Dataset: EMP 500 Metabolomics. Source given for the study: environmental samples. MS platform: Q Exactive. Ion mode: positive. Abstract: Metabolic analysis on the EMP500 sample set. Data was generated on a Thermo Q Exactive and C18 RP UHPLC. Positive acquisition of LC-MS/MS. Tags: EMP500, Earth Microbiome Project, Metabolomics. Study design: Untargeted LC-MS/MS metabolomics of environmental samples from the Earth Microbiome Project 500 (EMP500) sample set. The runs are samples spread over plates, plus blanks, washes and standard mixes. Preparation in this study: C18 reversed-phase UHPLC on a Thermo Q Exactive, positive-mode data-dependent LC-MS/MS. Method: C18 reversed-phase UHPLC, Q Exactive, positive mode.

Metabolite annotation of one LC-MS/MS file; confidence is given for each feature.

{"id": 1, "precMz": 313.2368, "rtSec": 199, "z": "1+", "x": [67.0546,71.0858,81.0700,109.1012,125.0962,141.1274,169.1225,189.1125,277.2161,295.2260], "intensity": [407,304,355,416,317,747,318,309,784,999], "label": ["C5H7+","C5H11+","C6H9+","C8H13+","C8H13O+","","","","C18H29O2+ loss of 2 H2O","C18H31O3+ loss of H2O"]}
Annotation: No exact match. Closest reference: FA 18:2;O3 ([M+H-H2O]+ 311.2217), shifted by +2.0157 (+H2). Ion formula C18H33O4+. The formula is firmer than the structure.

{"id": 2, "precMz": 408.2226, "rtSec": 200, "z": "1+", "x": [69.0338,83.0493,87.0441,101.0598,119.0704,155.0703,169.0862,173.0813,187.0970,205.1074], "intensity": [999,369,194,345,165,197,103,38,111,110], "label": ["C4H5O+","C5H7O+","C4H7O2+","C5H9O2+","C5H11O3+","C8H11O3+","C9H13O3+","","C9H15O4+","C9H17O5+"]}
Annotation: C18H34NO9+; most likely C18H30O9 as [M+NH4]+. No structure assigned. Confidence 0.97.

{"id": 3, "precMz": 294.2422, "rtSec": 202, "z": "1+", "x": [67.0546,71.0858,81.0700,93.0700,95.0855,99.0806,107.0856,151.1119,170.1177,277.2155], "intensity": [566,447,776,499,407,385,572,400,867,999], "label": ["C5H7+","C5H11+","C6H9+","C7H9+","C7H11+","C6H11O+","C8H11+","C10H15O+","C9H16NO2+","C18H29O2+ loss of NH3"]}
Annotation: The ion is C18H32NO2+. Confidence 0.93.

{"id": 4, "precMz": 240.1958, "rtSec": 205, "z": "1+", "x": [67.0546,81.0701,95.0856,107.0857,109.1014,121.1012,135.1169,163.1121,223.1690,227.1280], "intensity": [218,560,999,209,278,364,311,350,234,539], "label": ["C5H7+","C6H9+","C7H11+","C8H11+","C8H13+","C9H13+","C10H15+","C11H15O+ loss of C3H11NO","C14H23O2+ loss of NH3",""]}
Annotation: The ion is C14H26NO2+. Confidence 0.99.

{"id": 5, "precMz": 480.2441, "rtSec": 205, "z": "1+", "x": [59.0496,69.0339,87.0442,101.0599,119.0703,155.0705,173.0809,205.1071,259.1174,291.1433], "intensity": [29,999,168,71,62,320,99,55,79,65], "label": ["","C4H5O+","C4H7O2+","C5H9O2+","C5H11O3+","C8H11O3+","C8H13O4+","C9H17O5+","C12H19O6+","C13H23O7+"]}
Annotation: C21H38NO11+; most likely C21H34O11 as [M+NH4]+. No structure assigned. Confidence 0.99.
Ranked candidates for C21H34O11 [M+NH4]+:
0.20 COC(=O)CC(C)OC(=O)CC(C)OC(=O)CC(C)OC(=O)CC(C)OC(=O)CC(C)O (in silico)
0.80 something else

{"id": 6, "precMz": 405.3215, "rtSec": 206, "z": "1+", "x": [57.0704,67.0546,81.0701,93.0700,95.0856,107.0856,109.1012,121.1013,333.2787,351.2899], "intensity": [432,269,559,280,443,257,270,400,999,794], "label": ["C4H9+","C5H7+","C6H9+","C7H9+","C7H11+","C8H11+","C8H13+","C9H13+","C22H37O2+ loss of H8O4","C22H39O3+ loss of 3 H2O"]}
Annotation: C22H45O6+; most likely C22H44O6 as [M+H]+. No structure assigned. Class: Fatty Acyls. Confidence 0.98.
Ranked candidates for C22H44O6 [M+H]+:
0.07 CCCCCCCC(O)C(O)CCC(O)C(O)CCCCCCCCC(=O)O (in silico)
0.07 3,5,10,14,15-pentahydroxy-12,16-dimethylicosan-2-one, CCCCC(C)C(O)C(O)CC(C)CC(O)CCCCC(O)CC(O)C(C)=O
0.07 9,10,12,13-tetrahydroxydocosanoic acid, CCCCCCCCCC(O)C(O)CC(O)C(O)CCCCCCCC(=O)O
0.79 something else

{"id": 7, "precMz": 363.2164, "rtSec": 207, "z": "1+", "x": [67.0549,71.0494,81.0702,95.0859,123.1173,125.0964,155.1434,173.1174,345.2072,363.2152], "intensity": [216,582,415,222,312,237,374,345,211,999], "label": ["C5H7+","C4H7O+","C6H9+","C7H11+","C9H15+","C8H13O+","C10H19O+","C9H17O3+","C21H29O4+ loss of H2O","precursor"]}
Annotation: C21H31O5+; most likely C21H30O5 as [M+H]+. No structure assigned. Confidence 0.84.

{"id": 8, "precMz": 474.2486, "rtSec": 209, "z": "1+", "x": [69.0339,93.0700,109.0649,109.1012,119.0856,129.0546,133.0648,135.0807,147.0651,149.0597], "intensity": [187,61,48,53,999,67,232,64,178,53], "label": ["C4H5O+","C7H9+","C7H9O+","C8H13+","C9H11+","C6H9O3+","C9H9O+","C9H11O+","C5H8N4Na+","C9H9O2+"]}
Annotation: Level 4: C25H33N5O3 | [M+Na]+.

{"id": 9, "precMz": 311.2205, "rtSec": 210, "z": "1+", "x": [81.0701,83.0857,93.0699,95.0855,107.0858,111.0804,133.1017,165.1276,277.2160,295.2255], "intensity": [411,245,249,348,262,396,277,325,999,634], "label": ["C6H9+","C6H11+","C7H9+","C7H11+","C8H11+","C7H11O+","C10H13+","C11H17O+","",""]}
Annotation: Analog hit: FA 18:3;O | [M+H]+ | delta +15.9949 | +O. So [M+H]+ of C18H30O4. Probably an extra oxygen (hydroxylated or oxidized form); the site is not known. Treat the relationship as a lead only.

{"id": 10, "precMz": 245.1533, "rtSec": 211, "z": "1+", "x": [83.0492,143.0857,157.1013,183.1168,185.1326,199.1483,201.1273,203.1430,227.1433,245.1535], "intensity": [145,126,101,146,248,110,167,122,218,999], "label": ["C5H7O+","C11H11+","C12H13+ loss of C4H8O2","C14H15+ loss of C2H6O2","C14H17+ loss of C2H4O2","C15H19+ loss of CH2O2","C14H17O+ loss of C2H4O","C14H19O+ loss of C2H2O","C16H19O+ loss of H2O","precursor"]}
Annotation: The ion is C16H21O2+. Confidence 1.00.

{"id": 11, "precMz": 263.1638, "rtSec": 212, "z": "1+", "x": [83.0493,105.0699,119.0856,131.0856,133.1011,143.0856,157.1013,183.1169,185.1325,245.1534], "intensity": [950,597,600,560,605,579,637,648,887,999], "label": ["C5H7O+","C8H9+","C9H11+","C10H11+","C10H13+","C11H11+","C12H13+","C14H15+ loss of C2H8O3","C14H17+ loss of C2H6O3","C16H21O2+ loss of H2O"]}
Annotation: The ion is C16H23O3+. Confidence 1.00.

{"id": 12, "precMz": 272.2580, "rtSec": 216, "z": "1+", "x": [86.0601,100.0757,118.0864,199.0955,254.2477,255.2511,272.2581], "intensity": [76,179,20,34,999,80,346], "label": ["C4H8NO+","C5H10NO+","","","C16H32NO+ loss of H2O","","precursor"]}
Annotation: C16H34NO2+; most likely C16H33NO2 as [M+H]+. No structure assigned. Confidence 0.81.
Ranked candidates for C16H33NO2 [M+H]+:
0.11 CCCCCCCCCCCCN1CCOC(O)C1 (in silico)
0.89 something else

{"id": 13, "precMz": 258.2061, "rtSec": 216, "z": "1+", "x": [81.0699,83.0858,95.0857,97.1012,121.1010,163.1483,173.1329,180.1746,181.1593,226.1804], "intensity": [115,72,78,82,76,191,77,230,109,999], "label": ["C6H9+","C6H11+","C7H11+","C7H13+","C9H13+","C12H19+ loss of C2H9NO3","C13H17+ loss of CH11NO3","C12H22N+ loss of C2H6O3","C12H21O+ loss of C2H7NO2","C13H24NO2+ loss of CH4O"]}
Annotation: C14H28NO3+; most likely C14H27NO3 as [M+H]+. No structure assigned. Class: Fatty Acyls. Confidence 0.98.
Ranked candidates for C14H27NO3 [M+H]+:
0.09 COC(=O)CCCCCCCCCCCC(N)=O (in silico)
0.03 14-amino-14-oxotetradecanoic acid, NC(=O)CCCCCCCCCCCCC(=O)O (in silico)
0.88 something else

{"id": 14, "precMz": 254.2112, "rtSec": 219, "z": "1+", "x": [67.0546,81.0701,95.0856,107.0856,109.1012,121.1012,135.1168,191.1794,201.1638,237.1849], "intensity": [381,620,999,190,737,323,258,154,171,328], "label": ["C5H7+","C6H9+","C7H11+","C8H11+","C8H13+","C9H13+","C10H15+","C14H23+ loss of CH5NO2","C15H21+ loss of 2 H2O + NH3","C15H25O2+ loss of NH3"]}
Annotation: The ion is C15H28NO2+. Confidence 1.00.

{"id": 15, "precMz": 271.1689, "rtSec": 220, "z": "1+", "x": [55.0183,145.1013,169.1012,173.0963,183.1170,187.1118,189.1275,225.1638,253.1587,271.1690], "intensity": [121,133,149,128,145,142,119,113,394,999], "label": ["C3H3O+","C11H13+","C13H13+","C12H13O+ loss of C6H10O","C14H15+ loss of C4H8O2","C13H15O+ loss of C5H8O","C13H17O+ loss of C5H6O","C17H21+ loss of CH2O2","C18H21O+ loss of H2O","precursor"]}
Annotation: The ion is C18H23O2+. Confidence 0.99.

{"id": 16, "precMz": 453.1882, "rtSec": 220, "z": "1+", "x": [95.0857,107.0853,119.0856,121.1014,187.1482,189.1642,201.1639,205.1585,219.1742,453.1855], "intensity": [225,277,216,244,318,198,318,274,245,999], "label": ["C7H11+","C8H11+","C9H11+","C9H13+","C14H19+","C14H21+","C15H21+","C14H21O+","C15H23O+","precursor"]}
Annotation: The ion is C24H30NaO7+. This ion alone may not settle the call. Confidence 0.93.

{"id": 17, "precMz": 289.1793, "rtSec": 221, "z": "1+", "x": [55.0183,91.0542,117.0699,131.0856,145.1012,161.0962,169.1013,173.0962,187.1118,253.1585], "intensity": [599,804,973,566,637,999,678,777,628,565], "label": ["C3H3O+","C7H7+","C9H9+","C10H11+","C11H13+","C11H13O+","C13H13+","C12H13O+","C13H15O+","C18H21O+ loss of 2 H2O"]}
Annotation: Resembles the [M+H-H2O]+ spectrum of prostaglandin J2 (CCCCCC(O)C=CC1=C(C=CCCCCC(=O)O)CCC1=O, m/z 317.2111); the precursor differs by -C2H4. That gives C18H25O3+. The scaffold is a hypothesis.

{"id": 18, "precMz": 242.2113, "rtSec": 221, "z": "1+", "x": [67.0546,71.0494,81.0700,83.0858,95.0856,109.1013,133.1013,175.1484,210.1854,242.2115], "intensity": [106,204,211,128,261,155,93,135,249,999], "label": ["C5H7+","C4H7O+","C6H9+","C6H11+","C7H11+","C8H13+","C10H13+","C13H19+ loss of CH9NO2","C13H24NO+ loss of CH4O","precursor"]}
Annotation: The ion is C14H28NO2+. Confidence 1.00.

{"id": 19, "precMz": 253.1584, "rtSec": 221, "z": "1+", "x": [55.0183,81.0701,87.0441,95.0854,98.9842,183.0803,211.1128,225.1646,235.1484,253.1588], "intensity": [93,89,48,114,79,72,162,87,138,999], "label": ["C3H3O+","C6H9+","","C7H11+","","C13H11O+ loss of C5H10","C15H15O+ loss of C3H6","C17H21+ loss of CO","C18H19+ loss of H2O","precursor"]}
Annotation: The ion is C18H21O+. Confidence 1.00. Possibly an in-source product of 15.

{"id": 20, "precMz": 316.2842, "rtSec": 222, "z": "1+", "x": [57.0704,69.0702,71.0858,81.0700,83.0857,95.0856,97.1013,109.1013,245.2263,263.2366], "intensity": [442,688,412,999,770,936,698,689,576,592], "label": ["C4H9+","C5H9+","C5H11+","C6H9+","C6H11+","C7H11+","C7H13+","C8H13+","C18H29+ loss of H9NO3","C18H31O+ loss of 2 H2O + NH3"]}
Annotation: The ion is C18H38NO3+. Confidence 1.00.

{"id": 21, "precMz": 341.1956, "rtSec": 222, "z": "1+", "x": [71.0494,81.0700,83.0493,87.0443,93.0695,101.0596,107.0491,149.0600,163.1118,267.1224], "intensity": [77,68,200,74,71,104,442,382,367,999], "label": ["C4H7O+","C6H9+","C5H7O+","C4H7O2+","C7H9+","C5H9O2+","C7H7O+","C9H9O2+","C11H15O+","C14H19O5+ loss of C4H10O"]}
Annotation: C18H29O6+; most likely C18H28O6 as [M+H]+. No structure assigned. Confidence 0.96.
Ranked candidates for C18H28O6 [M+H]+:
0.21 CC(C)(C)c1cc(CCC(=O)OCC(CO)(CO)CO)ccc1O (in silico)
0.79 something else

{"id": 22, "precMz": 376.2595, "rtSec": 225, "z": "1+", "x": [57.0704,209.1286,218.1290,275.1751,292.2014,293.1846,302.1857,303.1890,358.2487,376.2598], "intensity": [96,60,16,25,59,74,143,12,18,999], "label": ["C4H9+","C11H17N2O2+","C12H16N3O+","C16H23N2O2+","C16H26N3O2+ loss of C5H8O","C16H25N2O3+ loss of C5H9N","C17H24N3O2+ loss of C4H10O","","C21H32N3O2+ loss of H2O","precursor"]}
Annotation: The ion is C21H34N3O3+. Confidence 0.93.

{"id": 23, "precMz": 281.1375, "rtSec": 231, "z": "1+", "x": [57.0340,61.0289,69.0338,83.0493,85.0285,107.0856,111.0441,119.0856,129.0547,135.0805], "intensity": [106,86,424,110,120,525,103,82,102,999], "label": ["C3H5O+","C2H5O2+","C4H5O+","C5H7O+","C4H5O2+","C8H11+","C6H7O2+","C9H11+","C6H9O3+","C9H11O+"]}
Annotation: The ion is C15H21O5+. Confidence 1.00.
Ranked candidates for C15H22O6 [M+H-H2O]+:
0.27 Cc1ccc(C2OC(CO)C(O)C(C(O)CO)O2)cc1C
0.09 Cc1ccc(C2OCC(O)C(C(O)C(O)CO)O2)cc1C
0.07 Cc1ccc(C2OCC(O)C(C(O)C(O)CO)O2)c(C)c1
0.57 something else

{"id": 24, "precMz": 330.2635, "rtSec": 234, "z": "1+", "x": [67.0545,79.0544,81.0700,93.0699,95.0855,109.1012,135.1168,139.1119,195.1379,277.2161], "intensity": [684,413,999,706,720,458,433,611,563,703], "label": ["C5H7+","C6H7+","C6H9+","C7H9+","C7H11+","C8H13+","C10H15+","C9H15O+","","C18H29O2+ loss of 2 H2O + NH3"]}
Annotation: C18H36NO4+; most likely C18H32O4 as [M+NH4]+. No structure assigned. Confidence 0.93.

{"id": 25, "precMz": 324.1413, "rtSec": 235, "z": "1+", "x": [81.0701,95.0856,115.0390,123.1168,155.0316,277.1408,278.1441,279.1204,307.2265,324.1413], "intensity": [216,74,96,599,999,646,57,69,55,307], "label": ["C6H9+","C7H11+","C5H7O3+","C9H15+","C5H8NaO4+","","","C13H20NaO5+ loss of CH3NO","","precursor"]}
Annotation: C14H23NNaO6+; most likely C14H23NO6 as [M+Na]+. No structure assigned. Class: Fatty Acyls. Confidence 0.96.

{"id": 26, "precMz": 302.1589, "rtSec": 236, "z": "1+", "x": [55.0547,56.0500,81.0701,83.0493,84.0445,88.0756,107.0855,120.0659,123.1168,125.0965], "intensity": [107,171,156,403,164,120,107,151,999,150], "label": ["C4H7+","C3H6N+","C6H9+","C5H7O+","C4H6NO+","C4H10NO+","C8H11+","C4H10NO3+","C9H15+","C8H13O+"]}
Annotation: The ion is C14H24NO6+. Confidence 0.96.

{"id": 27, "precMz": 333.2054, "rtSec": 237, "z": "1+", "x": [95.0856,109.1012,133.1011,135.1169,255.1740,273.1847,287.2002,291.1953,315.1949,333.2046], "intensity": [144,172,138,172,150,999,182,627,413,575], "label": ["C7H11+","C8H13+","C10H13+","C10H15+","C18H23O+ loss of C2H6O3","C18H25O2+ loss of C2H4O2","C19H27O2+ loss of CH2O2","C18H27O3+ loss of C2H2O","C20H27O3+ loss of H2O","precursor"]}
Annotation: The ion is C20H29O4+. Confidence 0.99.

{"id": 28, "precMz": 350.2329, "rtSec": 238, "z": "1+", "x": [95.0854,121.1014,135.1165,159.1164,177.0907,273.1845,287.2002,291.1942,315.1956,333.2058], "intensity": [225,213,200,104,231,879,220,883,741,999], "label": ["C7H11+","C9H13+","C10H15+","C12H15+","C11H13O2+","C18H25O2+ loss of C2H7NO2","C19H27O2+ loss of CH5NO2","C18H27O3+ loss of C2H5NO","C20H27O3+ loss of H2O + NH3","C20H29O4+ loss of NH3"]}
Annotation: The ion is C20H32NO4+. Confidence 1.00.

{"id": 29, "precMz": 325.2369, "rtSec": 238, "z": "1+", "x": [71.0858,81.0701,95.0857,99.0805,107.0854,133.1012,149.0962,161.0961,275.1999,307.2262], "intensity": [573,377,414,524,467,420,454,358,999,682], "label": ["C5H11+","C6H9+","C7H11+","C6H11O+","C8H11+","C10H13+","C10H13O+","C11H13O+","","C19H31O3+ loss of H2O"]}
Annotation: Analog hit: FA 18:1;O2 | [M+H-H2O]+ | delta +27.9949 | +CO. That gives C19H33O4+. The link is tentative.

{"id": 30, "precMz": 269.1744, "rtSec": 238, "z": "1+", "x": [109.1012,135.0806,137.0961,139.0753,149.1327,151.1483,167.1429,193.1588,195.1380,269.1747], "intensity": [176,90,101,104,115,122,93,84,999,136], "label": ["C8H13+","C9H11O+","C9H13O+","C8H11O2+","C11H17+","C11H19+","C11H19O+","C13H21O+ loss of C2H4O3","C12H19O2+ loss of C3H6O2","precursor"]}
Annotation: C15H25O4+; most likely C15H24O4 as [M+H]+. No structure assigned. Confidence 0.91.
